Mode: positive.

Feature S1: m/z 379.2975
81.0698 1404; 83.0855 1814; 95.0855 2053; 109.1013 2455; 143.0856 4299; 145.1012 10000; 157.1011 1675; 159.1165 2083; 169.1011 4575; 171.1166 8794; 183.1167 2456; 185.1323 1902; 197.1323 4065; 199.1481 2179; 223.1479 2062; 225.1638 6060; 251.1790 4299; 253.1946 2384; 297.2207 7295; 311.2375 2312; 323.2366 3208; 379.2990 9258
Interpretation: Composition C27H39O+; not identified further. Likely class: Steroids and steroid derivatives. Eluted at 323 s.
Peak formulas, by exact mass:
m/z 379.2990 C27H39O+ (precursor)
m/z 323.2366 C23H31O+
m/z 311.2375 C22H31O+
m/z 297.2207 C21H29O+
m/z 253.1946 C19H25+
m/z 251.1790 C19H23+
m/z 225.1638 C17H21+
m/z 223.1479 C17H19+
m/z 199.1481 C15H19+
m/z 197.1323 C15H17+
m/z 185.1323 C14H17+
m/z 183.1167 C14H15+
m/z 171.1166 C13H15+
m/z 169.1011 C13H13+
m/z 159.1165 C12H15+
m/z 157.1011 C12H13+
m/z 145.1012 C11H13+
m/z 143.0856 C11H11+
m/z 109.1013 C8H13+
m/z 95.0855 C7H11+
m/z 83.0855 C6H11+
m/z 81.0698 C6H9+

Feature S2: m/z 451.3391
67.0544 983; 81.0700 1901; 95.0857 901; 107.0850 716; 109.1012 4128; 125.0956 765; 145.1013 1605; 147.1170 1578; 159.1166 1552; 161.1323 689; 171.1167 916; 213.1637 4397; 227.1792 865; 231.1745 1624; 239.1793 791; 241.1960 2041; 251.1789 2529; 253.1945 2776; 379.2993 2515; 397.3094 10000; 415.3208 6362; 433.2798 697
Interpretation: Composition C27H47O5+; not identified further. Likely class: Steroids and steroid derivatives. Eluted at 321 s.
Peak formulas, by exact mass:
m/z 415.3208 C27H43O3+
m/z 397.3094 C27H41O2+
m/z 379.2993 C27H39O+
m/z 241.1960 C18H25+
m/z 239.1793 C18H23+
m/z 231.1745 C16H23O+
m/z 227.1792 C17H23+
m/z 213.1637 C16H21+
m/z 171.1167 C13H15+
m/z 161.1323 C12H17+
m/z 159.1166 C12H15+
m/z 147.1170 C11H15+
m/z 145.1013 C11H13+
m/z 125.0956 C8H13O+
m/z 109.1012 C8H13+
m/z 107.0850 C8H11+
m/z 95.0857 C7H11+
m/z 81.0700 C6H9+
m/z 67.0544 C5H7+

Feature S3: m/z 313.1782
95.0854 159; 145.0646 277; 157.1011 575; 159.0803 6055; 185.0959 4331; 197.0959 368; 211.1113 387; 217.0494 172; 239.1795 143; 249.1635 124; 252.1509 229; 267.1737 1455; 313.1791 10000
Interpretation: Composition C20H25O3+; not identified further. Likely class: Prenol lipids. Eluted at 317 s.
Peak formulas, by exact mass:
m/z 313.1791 C20H25O3+ (precursor)
m/z 267.1737 C19H23O+
m/z 211.1113 C15H15O+
m/z 197.0959 C14H13O+
m/z 185.0959 C13H13O+
m/z 159.0803 C11H11O+
m/z 157.1011 C12H13+
m/z 145.0646 C10H9O+

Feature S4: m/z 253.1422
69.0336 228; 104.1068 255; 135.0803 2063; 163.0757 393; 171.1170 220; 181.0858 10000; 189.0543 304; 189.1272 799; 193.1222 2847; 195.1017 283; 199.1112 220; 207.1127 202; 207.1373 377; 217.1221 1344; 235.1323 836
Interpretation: Likely formula C14H20O4 ([M+H]+, ion C14H21O4+). Eluted at 326 s.
Peak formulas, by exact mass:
m/z 235.1323 C14H19O3+
m/z 217.1221 C14H17O2+
m/z 193.1222 C12H17O2+
m/z 189.1272 C13H17O+
m/z 181.0858 C10H13O3+
m/z 135.0803 C9H11O+

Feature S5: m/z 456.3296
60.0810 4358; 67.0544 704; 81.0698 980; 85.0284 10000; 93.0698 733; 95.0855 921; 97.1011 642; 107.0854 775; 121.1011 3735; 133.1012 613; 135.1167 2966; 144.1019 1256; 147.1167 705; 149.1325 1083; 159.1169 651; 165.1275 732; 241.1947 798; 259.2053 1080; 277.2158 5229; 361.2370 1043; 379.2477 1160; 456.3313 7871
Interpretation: acylcarnitine; CAR 18:2;O2; C25H45NO6; [M+H]+. Eluted at 325 s.
Peak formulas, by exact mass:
m/z 456.3313 C25H46NO6+ (precursor)
m/z 379.2477 C22H35O5+
m/z 361.2370 C22H33O4+
m/z 277.2158 C18H29O2+
m/z 241.1947 C18H25+
m/z 165.1275 C11H17O+
m/z 159.1169 C12H15+
m/z 149.1325 C11H17+
m/z 147.1167 C11H15+
m/z 144.1019 C7H14NO2+
m/z 135.1167 C10H15+
m/z 133.1012 C10H13+
m/z 121.1011 C9H13+
m/z 107.0854 C8H11+
m/z 97.1011 C7H13+
m/z 95.0855 C7H11+
m/z 93.0698 C7H9+
m/z 85.0284 C4H5O2+
m/z 81.0698 C6H9+
m/z 67.0544 C5H7+
m/z 60.0810 C3H10N+

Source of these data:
Sample origin: Nasua nasua
Mass spectrometer: Q Exactive
Study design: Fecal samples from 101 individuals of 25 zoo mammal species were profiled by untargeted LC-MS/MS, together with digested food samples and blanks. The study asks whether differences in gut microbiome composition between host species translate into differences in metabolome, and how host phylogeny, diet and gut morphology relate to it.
Extract: 50% methanol
Material: feces
Method: LC-MS/MS, Q Exactive, DDA
Study: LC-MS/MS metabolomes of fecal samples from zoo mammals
Tags: Feces
Accession: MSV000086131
